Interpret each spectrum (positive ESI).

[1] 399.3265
strong (>30%): 399.325 [C27H43O2+ precursor]
medium (5-30%): 163.149 [C12H19+] 381.316 [C27H41O+] 147.117 [C11H15+] 175.147 [C13H19+] 81.070 [C6H9+] 149.131 [C11H17+] 121.102 [C9H13+] 353.325 135.114
Which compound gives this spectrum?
Composition C27H43O2+; not identified further. Elutes at 419 s.

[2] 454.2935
strong (>30%): 454.295 [C21H45NO7P+ precursor] 313.273 [C19H37O3+]
medium (5-30%): 436.283 [C21H43NO6P+] 314.275 155.009 452.306 451.297 229.049 95.088 393.236
Best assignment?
Level 3: LPE 16:0 | C21H44NO7P | [M+H]+. Elutes at 430 s.

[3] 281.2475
strong (>30%): 281.248 [C18H33O2+ precursor] 263.235 [C18H31O+]
medium (5-30%): 97.101 [C7H13+] 264.241 81.070 [C6H9+] 83.086 [C6H11+] 245.230 111.116 [C8H15+] 123.118 [C9H15+] 161.133
Which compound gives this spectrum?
Composition C18H33O2+; not identified further. Likely class: Fatty Acyls. Elutes at 446 s.

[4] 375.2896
strong (>30%): 357.280 [C24H37O2+]
medium (5-30%): 358.285 355.269 135.114 243.221 161.132 [C12H17+] 87.043 [C4H7O2+] 373.315 83.084 357.190
Which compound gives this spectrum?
Composition C24H39O3+; not identified further. Likely class: Steroids and steroid derivatives. Elutes at 382 s.

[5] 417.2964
strong (>30%): 312.252 [C18H34NO3+] 399.287 [C21H39N2O5+] 119.086 [C9H11+] 106.051 [C3H8NO3+] 145.060 [C5H9N2O3+]
medium (5-30%): 417.300 [C21H41N2O6+ precursor] 163.071 [C5H11N2O4+] 237.221 [C16H29O+] 400.286 219.208 [C11H27N2O2+]
Annotation?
C21H41N2O6+; most likely C21H40N2O6 as [M+H]+. No structure assigned. Likely class: Carboxylic acids and derivatives. Elutes at 410 s.
Ranked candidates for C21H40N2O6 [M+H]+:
  CCCCCCCCCCCCCC(O)CC(=O)NCC(=O)NC(CO)C(=O)O (in silico): 0.20
  CC(C)CCCCCCCCCCC(O)CC(=O)NCC(=O)NC(CO)C(=O)O (in silico): 0.04
  something else: 0.76

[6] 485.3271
strong (>30%): 467.316 [C30H43O4+]
medium (5-30%): 483.301 107.087 [C8H11+] 421.317 449.297 131.069 [C6H11O3+] 187.147 [C14H19+] 353.250 [C24H33O2+] 468.311 201.163 [C15H21+]
Best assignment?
Composition C30H45O5+; not identified further. Elutes at 434 s.

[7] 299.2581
strong (>30%): 281.247 [C18H33O2+] 263.236 [C18H31O+] 245.227 [C18H29+] 97.101 [C7H13+] 83.086 [C6H11+] 111.117 [C8H15+]
medium (5-30%): 299.257 [C18H35O3+ precursor] 121.102 [C9H13+] 282.253 81.069 [C6H9+]
Identity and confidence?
Composition C18H35O3+; not identified further. Elutes at 446 s.

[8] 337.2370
strong (>30%): 123.045 [C7H7O2+] 305.211 [C19H29O3+] 337.239 [C20H33O4+ precursor]
medium (5-30%): 306.216 261.222 [C18H29O+] 81.069 231.170 181.081 294.237 124.045
What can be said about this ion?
Composition C20H33O4+; not identified further. Elutes at 457 s.

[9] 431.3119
strong (>30%): 326.268 [C19H36NO3+] 413.300 [C22H41N2O5+] 431.311 [C22H43N2O6+ precursor]
medium (5-30%): 106.051 [C3H8NO3+] 145.061 [C5H9N2O3+] 327.274 163.070 [C5H11N2O4+] 414.306 298.275 [C18H36NO2+] 280.264 [C18H34NO+]
Best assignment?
C22H43N2O6+; most likely C22H42N2O6 as [M+H]+. No structure assigned. Likely class: Carboxylic acids and derivatives. Elutes at 435 s.
Ranked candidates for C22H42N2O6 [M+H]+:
  N-3-hydroxy-13-methyl-hexadecanoyl glycyl-serine, CC(C)CCCCCCCCCCCC(O)CC(=O)NCC(=O)NC(CO)C(=O)O: 0.46
  CCCCCCCCCCCCCCC(O)CC(=O)NCC(=O)NC(CO)C(=O)O (in silico): 0.04
  something else: 0.50

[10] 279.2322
strong (>30%): 279.231 [C18H31O2+ precursor] 81.071 [C6H9+]
medium (5-30%): 95.085 [C7H11+] 109.102 [C8H13+] 149.131 137.131 [C10H17+] 131.085 [C10H11+] 246.135 223.167 261.217
What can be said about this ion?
Composition C18H31O2+; not identified further. Elutes at 436 s.

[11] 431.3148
strong (>30%): 431.315 [C27H43O4+ precursor] 271.205 [C19H27O+] 413.305 [C27H41O3+]
medium (5-30%): 253.195 [C19H25+] 414.306 272.208 157.101 [C12H13+]
weak (<5%): 355.263 [C24H35O2+] 254.198 147.115
What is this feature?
C27H43O4+; most likely C27H42O4 as [M+H]+. No structure assigned. Likely class: Steroids and steroid derivatives. Elutes at 444 s.

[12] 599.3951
strong (>30%): 455.354 [C30H47O3+] 281.248 [C18H33O2+] 127.039 [C6H7O3+] 599.393 [C36H55O7+ precursor] 419.333 [C30H43O+] 189.163 [C14H21+]
medium (5-30%): 437.343 [C30H45O2+] 299.254 231.175 [C16H23O+] 456.352
What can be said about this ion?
Composition C36H55O7+; not identified further. Elutes at 446 s.

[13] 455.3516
strong (>30%): 455.352 [C30H47O3+ precursor] 437.341 [C30H45O2+]
medium (5-30%): 261.185 [C17H25O2+] 438.345 193.158 [C13H21O+] 135.117 [C10H15+] 419.331 [C30H43O+] 289.216 [C19H29O2+] 95.086 [C7H11+] 207.173 [C14H23O+]
Identity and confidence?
Composition C30H47O3+; not identified further. Likely class: Prenol lipids. Elutes at 410 s.

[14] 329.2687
strong (>30%): 279.232 [C18H31O2+] 261.223 95.085 [C7H11+] 81.070 [C6H9+] 123.116 [C9H15+] 280.234 121.102 [C9H13+] 161.132 [C12H17+] 109.100 [C8H13+] 187.128
What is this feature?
Composition C19H37O4+; not identified further. Elutes at 423 s.

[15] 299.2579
strong (>30%): 281.247 [C18H33O2+] 263.237 [C18H31O+] 97.101 [C7H13+] 245.226 [C18H29+]
medium (5-30%): 83.086 [C6H11+] 111.118 [C8H15+] 282.251 95.086 [C7H11+] 125.132 [C9H17+] 109.101 [C8H13+]
Annotation?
Composition C18H35O3+; not identified further. Elutes at 445 s.

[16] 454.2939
strong (>30%): 454.293 [C21H45NO7P+ precursor] 313.273 [C19H37O3+]
medium (5-30%): 436.282 [C21H43NO6P+] 314.275 282.279 [C18H36NO+] 155.011 [C3H8O5P+] 216.063 [C5H15NO6P+] 393.240 [C19H38O6P+]
Annotation?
Level 3: LPE 16:0 | C21H44NO7P | [M+H]+. The spectrum gives chain length, not branching or attachment site. Elutes at 433 s.

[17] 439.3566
strong (>30%): 439.358 [C30H47O2+ precursor] 191.179 [C14H23+] 205.196 [C15H25+]
medium (5-30%): 437.193 189.164 [C14H21+] 247.169 [C16H23O2+] 203.179 [C15H23+] 413.025 149.132 [C11H17+] 95.087 [C7H11+]
What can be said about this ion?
Composition C30H47O2+; not identified further. Likely class: Prenol lipids. Elutes at 392 s.

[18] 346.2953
strong (>30%): 279.232 [C18H31O2+] 344.315 123.118 [C9H15+] 311.257 [C19H35O3+] 81.070 [C6H9+]
medium (5-30%): 109.102 [C8H13+] 300.291 [C18H38NO2+] 261.221 [C18H29O+] 165.124 293.249 [C19H33O2+]
What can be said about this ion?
Composition C19H40NO4+; not identified further. Elutes at 426 s.

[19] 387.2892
strong (>30%): 369.277 [C25H37O2+] 387.292 [C25H39O3+ precursor]
medium (5-30%): 370.278 209.134 239.178 [C18H23+] 368.288 169.103 385.254 183.116 [C14H15+] 145.099
What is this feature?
Composition C25H39O3+; not identified further. Elutes at 382 s.

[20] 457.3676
strong (>30%): 457.367 [C30H49O3+ precursor]
medium (5-30%): 439.356 [C30H47O2+] 421.346 [C30H45O+] 263.201 [C17H27O2+] 193.158 [C13H21O+] 219.174 [C15H23O+] 135.118 [C10H15+] 203.177 440.358 95.086 [C7H11+]
Identity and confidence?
Composition C30H49O3+; not identified further. Elutes at 416 s.

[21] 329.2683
strong (>30%): 279.230 [C18H31O2+] 297.245
medium (5-30%): 261.219 [C18H29O+] 147.116 [C11H15+] 109.102 [C8H13+] 311.255 81.070 [C6H9+] 123.116 [C9H15+] 280.236 95.086 [C7H11+]
What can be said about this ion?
Composition C19H37O4+; not identified further. Elutes at 427 s.

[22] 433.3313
strong (>30%): 433.332 [C27H45O4+ precursor] 273.222 [C19H29O+] 161.133 [C12H17+]
medium (5-30%): 415.322 [C27H43O3+] 255.210 [C19H27+] 274.224 431.314 119.086 [C9H11+] 271.204 [C19H27O+] 253.194
Annotation?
Composition C27H45O4+; not identified further. Elutes at 462 s.

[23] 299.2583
strong (>30%): 281.247 [C18H33O2+] 263.237 [C18H31O+] 97.102 [C7H13+] 245.227 [C18H29+]
medium (5-30%): 83.086 [C6H11+] 111.116 [C8H15+] 282.250 81.070 [C6H9+] 121.101 [C9H13+] 109.102 [C8H13+]
What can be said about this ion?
Composition C18H35O3+; not identified further. Elutes at 447 s.

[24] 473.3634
strong (>30%): 455.352 [C30H47O3+] 473.362 [C30H49O4+ precursor] 471.326 427.353 437.345 [C30H45O2+] 133.102 [C10H13+]
medium (5-30%): 159.116 [C12H15+] 175.150 456.353 201.164 [C15H21+]
Best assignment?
Composition C30H49O4+; not identified further. Likely class: Prenol lipids. Elutes at 462 s.

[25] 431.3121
strong (>30%): 326.269 [C19H36NO3+] 413.299 [C22H41N2O5+] 431.314 [C22H43N2O6+ precursor]
medium (5-30%): 106.050 [C3H8NO3+] 145.061 [C5H9N2O3+] 414.305 163.070 [C5H11N2O4+] 327.276 298.275 [C18H36NO2+] 280.265 [C18H34NO+]
Annotation?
C22H43N2O6+; most likely C22H42N2O6 as [M+H]+. No structure assigned. Likely class: Carboxylic acids and derivatives. Elutes at 436 s.
Ranked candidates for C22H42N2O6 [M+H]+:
  N-3-hydroxy-13-methyl-hexadecanoyl glycyl-serine, CC(C)CCCCCCCCCCCC(O)CC(=O)NCC(=O)NC(CO)C(=O)O: 0.46
  CCCCCCCCCCCCCCC(O)CC(=O)NCC(=O)NC(CO)C(=O)O (in silico): 0.04
  something else: 0.50

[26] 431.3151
strong (>30%): 431.313 [C27H43O4+ precursor] 271.207 [C19H27O+] 413.302 [C27H41O3+] 273.222 [C19H29O+]
medium (5-30%): 253.194 [C19H25+] 429.253 255.213 161.136 414.308 147.114
What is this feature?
Composition C27H43O4+; not identified further. Elutes at 449 s.

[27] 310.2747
strong (>30%): 292.261 [C19H34NO+] 310.272 [C19H36NO2+ precursor]
medium (5-30%): 81.071 [C6H9+] 95.087 [C7H11+] 145.099 117.071 [C9H9+] 107.085 [C8H11+] 223.140 96.087 134.095 [C9H12N+]
What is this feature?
Composition C19H36NO2+; not identified further. Elutes at 379 s.

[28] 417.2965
strong (>30%): 312.253 [C18H34NO3+] 399.286 [C21H39N2O5+] 106.050 [C3H8NO3+]
medium (5-30%): 145.060 [C5H9N2O3+] 417.295 [C21H41N2O6+ precursor] 163.070 313.257 237.221 [C16H29O+] 266.250 [C17H32NO+] 284.260 [C17H34NO2+]
What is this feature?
C21H41N2O6+; most likely C21H40N2O6 as [M+H]+. No structure assigned. Likely class: Carboxylic acids and derivatives. Elutes at 417 s.
Ranked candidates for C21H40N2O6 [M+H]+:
  CCCCCCCCCCCCCC(O)CC(=O)NCC(=O)NC(CO)C(=O)O (in silico): 0.20
  CC(C)CCCCCCCCCCC(O)CC(=O)NCC(=O)NC(CO)C(=O)O (in silico): 0.04
  something else: 0.76

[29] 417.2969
strong (>30%): 312.253 [C18H34NO3+] 399.285 [C21H39N2O5+]
medium (5-30%): 145.061 [C5H9N2O3+] 106.050 [C3H8NO3+] 417.297 [C21H41N2O6+ precursor] 163.072 [C5H11N2O4+] 237.222 [C16H29O+] 313.258 397.311 400.292
Best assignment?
C21H41N2O6+; most likely C21H40N2O6 as [M+H]+. No structure assigned. Likely class: Carboxylic acids and derivatives. Elutes at 415 s.
Ranked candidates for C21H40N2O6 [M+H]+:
  CCCCCCCCCCCCCC(O)CC(=O)NCC(=O)NC(CO)C(=O)O (in silico): 0.20
  CC(C)CCCCCCCCCCC(O)CC(=O)NCC(=O)NC(CO)C(=O)O (in silico): 0.04
  something else: 0.76

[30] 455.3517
strong (>30%): 455.352 [C30H47O3+ precursor] 437.342 [C30H45O2+] 261.185 [C17H25O2+]
medium (5-30%): 95.086 [C7H11+] 419.331 [C30H43O+] 438.340 135.117 [C10H15+] 193.159 [C13H21O+] 189.163 [C14H21+] 177.164 [C13H21+]
Identity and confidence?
Composition C30H47O3+; not identified further. Likely class: Prenol lipids. Elutes at 411 s.

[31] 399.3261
strong (>30%): 399.326 [C27H43O2+ precursor]
medium (5-30%): 381.315 [C27H41O+] 163.149 [C12H19+] 149.131 121.102 [C9H13+] 175.152 189.164 [C14H21+] 205.159 [C14H21O+] 161.132 [C12H17+] 135.117 [C10H15+]
What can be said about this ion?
Composition C27H43O2+; not identified further. Elutes at 420 s.

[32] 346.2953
strong (>30%): 279.230 [C18H31O2+] 344.316 261.221 [C18H29O+] 311.257 [C19H35O3+] 81.070 [C6H9+]
medium (5-30%): 297.244 [C18H33O3+] 95.085 [C7H11+] 109.101 [C8H13+] 243.208 280.240
What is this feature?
C19H40NO4+; most likely C19H36O4 as [M+NH4]+. No structure assigned. Elutes at 425 s.

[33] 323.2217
strong (>30%): 123.044 [C7H7O2+] 305.212 [C19H29O3+]
medium (5-30%): 323.222 [C19H31O4+ precursor] 306.214 277.216 [C18H29O2+] 163.077 [C10H11O2+] 137.060 [C8H9O2+] 124.048 307.221 189.167
What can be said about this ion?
C19H31O4+; most likely C19H30O4 as [M+H]+. No structure assigned. Elutes at 381 s.
Ranked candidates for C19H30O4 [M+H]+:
  O=C(O)CCCCCCCCCCCCc1cc(O)cc(O)c1 (in silico): 0.17
  something else: 0.83

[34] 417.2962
strong (>30%): 312.255 [C18H34NO3+] 399.288 [C21H39N2O5+] 145.062 [C5H9N2O3+] 106.050 [C3H8NO3+]
medium (5-30%): 417.295 [C21H41N2O6+ precursor] 163.071 [C5H11N2O4+] 237.222 [C16H29O+] 266.250 [C17H32NO+] 313.257 397.312
What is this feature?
C21H41N2O6+; most likely C21H40N2O6 as [M+H]+. No structure assigned. Likely class: Carboxylic acids and derivatives. Elutes at 414 s.
Ranked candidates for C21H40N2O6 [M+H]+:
  CCCCCCCCCCCCCC(O)CC(=O)NCC(=O)NC(CO)C(=O)O (in silico): 0.20
  CC(C)CCCCCCCCCCC(O)CC(=O)NCC(=O)NC(CO)C(=O)O (in silico): 0.04
  something else: 0.76

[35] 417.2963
strong (>30%): 312.253 [C18H34NO3+] 399.286 [C21H39N2O5+] 145.062 [C5H9N2O3+]
medium (5-30%): 106.050 [C3H8NO3+] 417.302 163.071 [C5H11N2O4+] 313.258 237.220 [C16H29O+] 381.274 [C21H37N2O4+] 400.290
What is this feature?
C21H41N2O6+; most likely C21H40N2O6 as [M+H]+. No structure assigned. Likely class: Carboxylic acids and derivatives. Elutes at 416 s.
Ranked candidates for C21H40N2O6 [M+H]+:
  CCCCCCCCCCCCCC(O)CC(=O)NCC(=O)NC(CO)C(=O)O (in silico): 0.20
  CC(C)CCCCCCCCCCC(O)CC(=O)NCC(=O)NC(CO)C(=O)O (in silico): 0.04
  something else: 0.76

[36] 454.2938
strong (>30%): 454.293 [C21H45NO7P+ precursor] 313.274 [C19H37O3+]
medium (5-30%): 436.283 [C21H43NO6P+] 314.277 282.280 [C18H36NO+] 155.011 [C3H8O5P+] 393.235 437.287
weak (<5%): 216.062 [C5H15NO6P+] 173.020 [C3H10O6P+]
Best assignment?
lysophosphatidylethanolamine; LPE 16:0; C21H44NO7P; [M+H]+. Elutes at 432 s.

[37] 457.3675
strong (>30%): 457.367 [C30H49O3+ precursor] 439.357 [C30H47O2+] 421.345 [C30H45O+]
medium (5-30%): 409.348 [C29H45O+] 427.352 111.079 163.148 [C12H19+] 175.148 [C13H19+] 203.179 [C15H23+] 193.156
Identity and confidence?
Composition C30H49O3+; not identified further. Elutes at 382 s.

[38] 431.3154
strong (>30%): 431.316 [C27H43O4+ precursor] 271.206 [C19H27O+] 413.306 [C27H41O3+] 253.195 [C19H25+]
medium (5-30%): 272.209 414.308 254.197 157.100 [C12H13+] 159.118 [C12H15+] 355.262 [C24H35O2+]
Which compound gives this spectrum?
C27H43O4+; most likely C27H42O4 as [M+H]+. No structure assigned. Likely class: Steroids and steroid derivatives. Elutes at 446 s.

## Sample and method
Organism: Mus musculus
Instrument: maXis
Run details: material: cecum; treatment: poly I:C, Streptococcus
Dataset: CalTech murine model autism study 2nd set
